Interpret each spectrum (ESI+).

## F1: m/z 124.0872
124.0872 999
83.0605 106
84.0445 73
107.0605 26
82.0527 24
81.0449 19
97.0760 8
Ion formula C6H10N3+; adduct and structure open. (p = 0.96). Eluted at 6.7 min.
Peak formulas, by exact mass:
124.0872 precursor
107.0605 C6H7N2+ loss of NH3
97.0760 C5H9N2+ loss of HCN
83.0605 C4H7N2+ loss of C2H3N
81.0449 C4H5N2+ loss of C2H5N

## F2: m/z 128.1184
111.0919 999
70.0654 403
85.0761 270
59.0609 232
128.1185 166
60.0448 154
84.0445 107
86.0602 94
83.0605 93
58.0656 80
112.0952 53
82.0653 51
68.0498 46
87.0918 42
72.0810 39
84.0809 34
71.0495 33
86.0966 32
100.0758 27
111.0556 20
Ion formula C6H14N3+; adduct and structure open. (p = 1.00). Eluted at 6.8 min.
Candidates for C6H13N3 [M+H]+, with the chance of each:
2-(2-methyl-4,5-dihydroimidazol-1-yl)ethanamine, CC1=NCCN1CCN: 10%
not listed: 90%
Peak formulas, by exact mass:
128.1185 precursor
111.0919 C6H11N2+ loss of NH3
87.0918 C4H11N2+ loss of C2H3N
85.0761 C4H9N2+ loss of C2H5N
83.0605 C4H7N2+ loss of C2H7N
82.0653 C5H8N+ loss of CH6N2
70.0654 C4H8N+ loss of C2H6N2
68.0498 C4H6N+ loss of C2H8N2
59.0609 C2H7N2+ loss of C4H7N
58.0656 C3H8N+ loss of C3H6N2

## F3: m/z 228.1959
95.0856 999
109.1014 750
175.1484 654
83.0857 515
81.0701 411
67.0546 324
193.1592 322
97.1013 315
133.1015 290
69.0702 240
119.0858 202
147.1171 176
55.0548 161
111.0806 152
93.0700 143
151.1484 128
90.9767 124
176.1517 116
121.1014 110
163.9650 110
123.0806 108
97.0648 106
Ion formula C13H26NO2+; adduct and structure open. Likely class: Fatty Acyls. (p = 1.00). Eluted at 6.7 min.
Peak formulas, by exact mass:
193.1592 C13H21O+ loss of H2O + NH3
175.1484 C13H19+ loss of 2 H2O + NH3
151.1484 C11H19+ loss of C2H7NO2
147.1171 C11H15+ loss of C2H11NO2
133.1015 C10H13+ loss of C3H13NO2
123.0806 C8H11O+
121.1014 C9H13+
119.0858 C9H11+
111.0806 C7H11O+
109.1014 C8H13+
97.1013 C7H13+
97.0648 C6H9O+
95.0856 C7H11+
93.0700 C7H9+
83.0857 C6H11+
81.0701 C6H9+
69.0702 C5H9+
67.0546 C5H7+
55.0548 C4H7+

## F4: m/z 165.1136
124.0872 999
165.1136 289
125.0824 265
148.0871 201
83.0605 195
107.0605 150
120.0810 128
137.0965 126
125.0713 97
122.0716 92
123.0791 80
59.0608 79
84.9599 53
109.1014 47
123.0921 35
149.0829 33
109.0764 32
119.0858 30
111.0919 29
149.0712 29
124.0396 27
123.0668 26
Ion formula C8H13N4+; adduct and structure open. (p = 1.00). Eluted at 6.8 min.
Peak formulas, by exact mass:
165.1136 precursor
148.0871 C8H10N3+ loss of NH3
125.0824 C5H9N4+ loss of C3H4
124.0872 C6H10N3+ loss of C2H3N
122.0716 C6H8N3+ loss of C2H5N
107.0605 C6H7N2+ loss of C2H6N2
83.0605 C4H7N2+ loss of C4H6N2
59.0608 C2H7N2+

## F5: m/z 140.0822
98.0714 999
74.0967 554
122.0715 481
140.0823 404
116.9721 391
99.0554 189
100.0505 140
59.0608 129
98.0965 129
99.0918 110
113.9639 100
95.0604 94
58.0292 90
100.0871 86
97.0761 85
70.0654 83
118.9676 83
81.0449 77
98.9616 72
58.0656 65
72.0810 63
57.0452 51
Likely formula C6H9N3O ([M+H]+, ion C6H10N3O+). (p = 0.91). Eluted at 6.9 min.
Peak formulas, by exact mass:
140.0823 precursor
122.0715 C6H8N3+ loss of H2O
100.0505 C3H6N3O+ loss of C3H4
99.0554 C4H7N2O+ loss of C2H3N
98.0714 C4H8N3+ loss of C2H2O
97.0761 C5H9N2+ loss of HNCO
95.0604 C5H7N2+ loss of CH3NO
81.0449 C4H5N2+ loss of C2H5NO
72.0810 C4H10N+ loss of C2N2O
70.0654 C4H8N+ loss of C2H2N2O
59.0608 C2H7N2+ loss of C4H3NO
58.0656 C3H8N+ loss of C3H2N2O
58.0292 C2H4NO+ loss of C4H6N2
57.0452 C2H5N2+ loss of C4H5NO

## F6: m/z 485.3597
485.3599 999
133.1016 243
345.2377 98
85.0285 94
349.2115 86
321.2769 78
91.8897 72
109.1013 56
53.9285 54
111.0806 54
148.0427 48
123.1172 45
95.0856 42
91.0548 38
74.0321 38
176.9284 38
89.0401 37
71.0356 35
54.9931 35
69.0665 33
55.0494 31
Likely formula C29H50O4 ([M+Na]+, ion C29H50NaO4+). Likely class: Prenol lipids. This ion alone may not settle the call. (p = 0.90). Eluted at 6.6 min.
Peak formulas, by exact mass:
485.3599 precursor
321.2769 C19H38NaO2+
133.1016 C10H13+
123.1172 C9H15+
111.0806 C7H11O+
109.1013 C8H13+
95.0856 C7H11+
91.0548 C7H7+
85.0285 C4H5O2+

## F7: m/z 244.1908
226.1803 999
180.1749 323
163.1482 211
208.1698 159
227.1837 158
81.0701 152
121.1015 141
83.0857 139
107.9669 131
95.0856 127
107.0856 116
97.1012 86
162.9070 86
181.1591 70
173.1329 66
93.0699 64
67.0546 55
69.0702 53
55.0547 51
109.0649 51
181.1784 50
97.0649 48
Likely formula C13H25NO3 ([M+H]+, ion C13H26NO3+). Likely class: Fatty Acyls. (p = 0.96). Eluted at 6.8 min.
Candidates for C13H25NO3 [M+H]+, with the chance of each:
13-amino-13-oxotridecanoic acid, NC(=O)CCCCCCCCCCCC(=O)O (in silico): 21%
not listed: 79%
Peak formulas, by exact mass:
226.1803 C13H24NO2+ loss of H2O
208.1698 C13H22NO+ loss of 2 H2O
181.1591 C12H21O+ loss of CH5NO2
180.1749 C12H22N+ loss of CH2O2 + H2O
173.1329 C13H17+ loss of H9NO3
163.1482 C12H19+ loss of CH7NO3
121.1015 C9H13+
109.0649 C7H9O+
107.0856 C8H11+
97.1012 C7H13+
97.0649 C6H9O+
95.0856 C7H11+
93.0699 C7H9+
83.0857 C6H11+
81.0701 C6H9+
69.0702 C5H9+
67.0546 C5H7+
55.0547 C4H7+

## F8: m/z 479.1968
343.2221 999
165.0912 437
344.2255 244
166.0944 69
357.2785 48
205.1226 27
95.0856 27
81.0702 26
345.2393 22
No annotation. Eluted at 6.2 min.

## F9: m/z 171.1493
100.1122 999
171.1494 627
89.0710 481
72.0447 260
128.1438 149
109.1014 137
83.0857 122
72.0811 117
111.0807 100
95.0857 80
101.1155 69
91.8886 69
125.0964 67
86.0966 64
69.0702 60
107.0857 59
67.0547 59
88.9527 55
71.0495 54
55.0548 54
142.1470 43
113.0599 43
Likely formula C9H18N2O ([M+H]+, ion C9H19N2O+). (p = 0.92). Eluted at 6.2 min.
Candidates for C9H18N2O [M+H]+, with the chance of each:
3-amino-N-cyclohexylpropanamide, NCCC(=O)NC1CCCCC1: 4%
1-Cyclohexyl-3-ethylurea, CCNC(=O)NC1CCCCC1: 4%
2-amino-N-cyclohexylpropanamide, CC(N)C(=O)NC1CCCCC1: 3%
not listed: 89%
Peak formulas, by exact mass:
171.1494 precursor
128.1438 C8H18N+ loss of HNCO
125.0964 C8H13O+ loss of CH6N2
111.0807 C7H11O+ loss of C2H8N2
109.1014 C8H13+ loss of CH6N2O
107.0857 C8H11+ loss of CH8N2O
100.1122 C6H14N+ loss of C3H5NO
95.0857 C7H11+ loss of C2H8N2O
89.0710 C3H9N2O+ loss of C6H10
86.0966 C5H12N+ loss of C4H7NO
83.0857 C6H11+ loss of C3H8N2O
72.0811 C4H10N+ loss of C5H9NO
72.0447 C3H6NO+ loss of C6H13N
71.0495 C4H7O+
69.0702 C5H9+
67.0547 C5H7+
55.0548 C4H7+

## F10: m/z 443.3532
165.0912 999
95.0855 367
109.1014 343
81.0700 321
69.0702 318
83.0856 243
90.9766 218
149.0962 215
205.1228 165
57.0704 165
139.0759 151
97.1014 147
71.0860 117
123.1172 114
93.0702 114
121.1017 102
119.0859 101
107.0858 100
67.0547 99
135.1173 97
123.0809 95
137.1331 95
Ion formula C29H47O3+; adduct and structure open. (p = 0.99). Eluted at 6.5 min.
Peak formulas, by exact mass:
205.1228 C13H17O2+
165.0912 C10H13O2+
149.0962 C10H13O+
139.0759 C8H11O2+
137.1331 C10H17+
135.1173 C10H15+
123.1172 C9H15+
123.0809 C8H11O+
121.1017 C9H13+
119.0859 C9H11+
109.1014 C8H13+
107.0858 C8H11+
97.1014 C7H13+
95.0855 C7H11+
93.0702 C7H9+
83.0856 C6H11+
81.0700 C6H9+
71.0860 C5H11+
69.0702 C5H9+
67.0547 C5H7+
57.0704 C4H9+

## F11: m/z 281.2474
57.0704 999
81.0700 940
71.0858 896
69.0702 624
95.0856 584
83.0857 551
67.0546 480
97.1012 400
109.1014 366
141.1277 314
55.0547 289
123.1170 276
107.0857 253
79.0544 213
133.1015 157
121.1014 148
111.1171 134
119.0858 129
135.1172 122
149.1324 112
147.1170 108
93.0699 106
Ion formula C18H33O2+; adduct and structure open. (p = 1.00). Eluted at 6.3 min.
Peak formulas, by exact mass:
149.1324 C11H17+
147.1170 C11H15+
141.1277 C9H17O+
135.1172 C10H15+
133.1015 C10H13+
123.1170 C9H15+
121.1014 C9H13+
119.0858 C9H11+
111.1171 C8H15+
109.1014 C8H13+
107.0857 C8H11+
97.1012 C7H13+
95.0856 C7H11+
93.0699 C7H9+
83.0857 C6H11+
81.0700 C6H9+
79.0544 C6H7+
71.0858 C5H11+
69.0702 C5H9+
67.0546 C5H7+
57.0704 C4H9+
55.0547 C4H7+

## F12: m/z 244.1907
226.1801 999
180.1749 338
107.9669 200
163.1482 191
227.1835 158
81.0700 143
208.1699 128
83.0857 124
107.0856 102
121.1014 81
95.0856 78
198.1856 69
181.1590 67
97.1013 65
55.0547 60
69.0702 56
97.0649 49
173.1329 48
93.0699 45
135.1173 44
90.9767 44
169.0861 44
Likely formula C13H25NO3 ([M+H]+, ion C13H26NO3+). Likely class: Fatty Acyls. (p = 0.96). Eluted at 6.4 min.
Candidates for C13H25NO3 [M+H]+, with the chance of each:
13-amino-13-oxotridecanoic acid, NC(=O)CCCCCCCCCCCC(=O)O (in silico): 21%
not listed: 79%
Peak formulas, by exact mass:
226.1801 C13H24NO2+ loss of H2O
208.1699 C13H22NO+ loss of 2 H2O
198.1856 C12H24NO+ loss of CH2O2
181.1590 C12H21O+ loss of CH5NO2
180.1749 C12H22N+ loss of CH2O2 + H2O
173.1329 C13H17+ loss of H9NO3
163.1482 C12H19+ loss of CH7NO3
135.1173 C10H15+
121.1014 C9H13+
107.0856 C8H11+
97.1013 C7H13+
97.0649 C6H9O+
95.0856 C7H11+
93.0699 C7H9+
83.0857 C6H11+
81.0700 C6H9+
69.0702 C5H9+
55.0547 C4H7+

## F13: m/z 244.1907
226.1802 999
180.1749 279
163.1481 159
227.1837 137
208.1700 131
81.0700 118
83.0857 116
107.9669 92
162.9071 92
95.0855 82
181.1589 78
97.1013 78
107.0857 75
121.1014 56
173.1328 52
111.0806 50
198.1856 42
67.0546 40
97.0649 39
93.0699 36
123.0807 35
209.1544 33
Likely formula C13H25NO3 ([M+H]+, ion C13H26NO3+). (p = 0.97). Eluted at 6.6 min.
Candidates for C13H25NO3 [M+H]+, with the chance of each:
13-amino-13-oxotridecanoic acid, NC(=O)CCCCCCCCCCCC(=O)O (in silico): 21%
not listed: 79%
Peak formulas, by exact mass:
226.1802 C13H24NO2+ loss of H2O
208.1700 C13H22NO+ loss of 2 H2O
198.1856 C12H24NO+ loss of CH2O2
181.1589 C12H21O+ loss of CH5NO2
180.1749 C12H22N+ loss of CH2O2 + H2O
173.1328 C13H17+ loss of H9NO3
163.1481 C12H19+ loss of CH7NO3
121.1014 C9H13+
111.0806 C7H11O+
107.0857 C8H11+
97.1013 C7H13+
95.0855 C7H11+
83.0857 C6H11+
81.0700 C6H9+

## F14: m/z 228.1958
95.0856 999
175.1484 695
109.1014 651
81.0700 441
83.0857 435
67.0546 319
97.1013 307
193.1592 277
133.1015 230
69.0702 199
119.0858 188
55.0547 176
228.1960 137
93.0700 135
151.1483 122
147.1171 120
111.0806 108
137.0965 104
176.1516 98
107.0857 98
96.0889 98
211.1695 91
Ion formula C13H26NO2+; adduct and structure open. Likely class: Fatty Acyls. (p = 1.00). Eluted at 6.9 min.
Peak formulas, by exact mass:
228.1960 precursor
211.1695 C13H23O2+ loss of NH3
193.1592 C13H21O+ loss of H2O + NH3
175.1484 C13H19+ loss of 2 H2O + NH3
151.1483 C11H19+ loss of C2H7NO2
147.1171 C11H15+ loss of C2H11NO2
133.1015 C10H13+ loss of C3H13NO2
119.0858 C9H11+
111.0806 C7H11O+
109.1014 C8H13+
107.0857 C8H11+
97.1013 C7H13+
95.0856 C7H11+
93.0700 C7H9+
83.0857 C6H11+
81.0700 C6H9+
69.0702 C5H9+
67.0546 C5H7+
55.0547 C4H7+

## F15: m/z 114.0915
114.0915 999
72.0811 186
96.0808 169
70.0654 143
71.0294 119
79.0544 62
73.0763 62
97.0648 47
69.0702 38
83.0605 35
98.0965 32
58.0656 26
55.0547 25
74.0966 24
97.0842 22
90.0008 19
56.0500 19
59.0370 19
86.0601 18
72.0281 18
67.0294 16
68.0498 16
Ion formula C6H12NO+; adduct and structure open. (p = 1.00). Eluted at 6.4 min.
Peak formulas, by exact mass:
114.0915 precursor
97.0648 C6H9O+ loss of NH3
96.0808 C6H10N+ loss of H2O
86.0601 C4H8NO+ loss of C2H4
79.0544 C6H7+ loss of H2O + NH3
72.0811 C4H10N+ loss of C2H2O
70.0654 C4H8N+ loss of C2H4O
69.0702 C5H9+ loss of CH3NO
68.0498 C4H6N+ loss of C2H6O
58.0656 C3H8N+ loss of C3H4O
56.0500 C3H6N+ loss of C3H6O
55.0547 C4H7+ loss of C2H5NO

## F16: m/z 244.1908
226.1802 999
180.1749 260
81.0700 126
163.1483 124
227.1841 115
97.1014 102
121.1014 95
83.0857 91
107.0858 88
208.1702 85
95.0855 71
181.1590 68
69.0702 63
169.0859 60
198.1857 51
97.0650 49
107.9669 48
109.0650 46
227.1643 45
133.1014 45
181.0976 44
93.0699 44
Likely formula C13H25NO3 ([M+H]+, ion C13H26NO3+). Likely class: Fatty Acyls. (p = 0.95). Eluted at 6.2 min.
Candidates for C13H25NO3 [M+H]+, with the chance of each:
13-amino-13-oxotridecanoic acid, NC(=O)CCCCCCCCCCCC(=O)O (in silico): 21%
not listed: 79%
Peak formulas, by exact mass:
227.1643 C13H23O3+ loss of NH3
226.1802 C13H24NO2+ loss of H2O
208.1702 C13H22NO+ loss of 2 H2O
198.1857 C12H24NO+ loss of CH2O2
181.1590 C12H21O+ loss of CH5NO2
180.1749 C12H22N+ loss of CH2O2 + H2O
163.1483 C12H19+ loss of CH7NO3
133.1014 C10H13+
121.1014 C9H13+
109.0650 C7H9O+
107.0858 C8H11+
97.1014 C7H13+
97.0650 C6H9O+
95.0855 C7H11+
93.0699 C7H9+
83.0857 C6H11+
81.0700 C6H9+
69.0702 C5H9+

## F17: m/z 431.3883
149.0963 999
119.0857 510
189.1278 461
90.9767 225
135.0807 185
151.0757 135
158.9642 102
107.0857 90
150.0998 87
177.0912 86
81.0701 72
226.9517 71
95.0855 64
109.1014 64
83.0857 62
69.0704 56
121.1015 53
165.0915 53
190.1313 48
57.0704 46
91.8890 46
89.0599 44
Ion formula C29H51O2+; adduct and structure open. (p = 0.96). Eluted at 6.7 min.
Peak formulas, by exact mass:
189.1278 C13H17O+
177.0912 C11H13O2+
165.0915 C10H13O2+
151.0757 C9H11O2+
149.0963 C10H13O+
135.0807 C9H11O+
121.1015 C9H13+
119.0857 C9H11+
109.1014 C8H13+
107.0857 C8H11+
95.0855 C7H11+
83.0857 C6H11+
81.0701 C6H9+
69.0704 C5H9+
57.0704 C4H9+

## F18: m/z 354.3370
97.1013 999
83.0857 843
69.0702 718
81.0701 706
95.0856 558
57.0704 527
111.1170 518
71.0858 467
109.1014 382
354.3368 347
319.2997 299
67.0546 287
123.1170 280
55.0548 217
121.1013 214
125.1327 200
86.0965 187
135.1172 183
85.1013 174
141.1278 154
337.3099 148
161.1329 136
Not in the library, but it fragments like FA 22:1 amide offset by +15.9949 = +O. That gives C22H43NO2 ([M+H]+). The formula is firmer than the structure. Eluted at 6.6 min.
Peak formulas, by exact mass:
354.3368 precursor
337.3099 C22H41O2+ loss of NH3
319.2997 C22H39O+ loss of H2O + NH3
141.1278 C9H17O+
135.1172 C10H15+
125.1327 C9H17+
123.1170 C9H15+
121.1013 C9H13+
111.1170 C8H15+
109.1014 C8H13+
97.1013 C7H13+
95.0856 C7H11+
85.1013 C6H13+
83.0857 C6H11+
81.0701 C6H9+
71.0858 C5H11+
69.0702 C5H9+
67.0546 C5H7+
57.0704 C4H9+
55.0548 C4H7+

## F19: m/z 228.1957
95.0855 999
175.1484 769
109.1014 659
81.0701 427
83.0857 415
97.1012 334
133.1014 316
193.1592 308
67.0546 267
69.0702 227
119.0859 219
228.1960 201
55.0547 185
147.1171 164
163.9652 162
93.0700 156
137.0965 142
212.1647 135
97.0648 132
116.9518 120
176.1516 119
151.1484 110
Ion formula C13H26NO2+; adduct and structure open. (p = 1.00). Eluted at 6.1 min.
Peak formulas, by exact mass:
228.1960 precursor
212.1647 C12H22NO2+ loss of CH4
193.1592 C13H21O+ loss of H2O + NH3
175.1484 C13H19+ loss of 2 H2O + NH3
151.1484 C11H19+ loss of C2H7NO2
147.1171 C11H15+ loss of C2H11NO2
133.1014 C10H13+ loss of C3H13NO2
119.0859 C9H11+
109.1014 C8H13+
97.1012 C7H13+
97.0648 C6H9O+
95.0855 C7H11+
93.0700 C7H9+
83.0857 C6H11+
81.0701 C6H9+
69.0702 C5H9+
67.0546 C5H7+
55.0547 C4H7+

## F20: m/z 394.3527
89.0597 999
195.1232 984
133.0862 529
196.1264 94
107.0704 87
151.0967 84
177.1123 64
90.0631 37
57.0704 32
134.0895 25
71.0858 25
Likely formula C21H44O5 ([M+NH4]+, ion C21H48NO5+). Likely class: Organooxygen compounds. (p = 0.98). Eluted at 6.3 min.
Candidates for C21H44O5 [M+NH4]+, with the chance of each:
2-[2-[2-(2-tridecoxyethoxy)ethoxy]ethoxy]ethanol, CCCCCCCCCCCCCOCCOCCOCCOCCO: 13%
2-[2-[2-(2-tridecan-7-yloxyethoxy)ethoxy]ethoxy]ethanol, CCCCCCC(CCCCCC)OCCOCCOCCOCCO: 6%
CCCCCCCCCCCC(C)OCCOCCOCCOCCO (in silico): 4%
not listed: 77%
Peak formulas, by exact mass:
195.1232 C8H19O5+
151.0967 C6H15O4+
107.0704 C4H11O3+

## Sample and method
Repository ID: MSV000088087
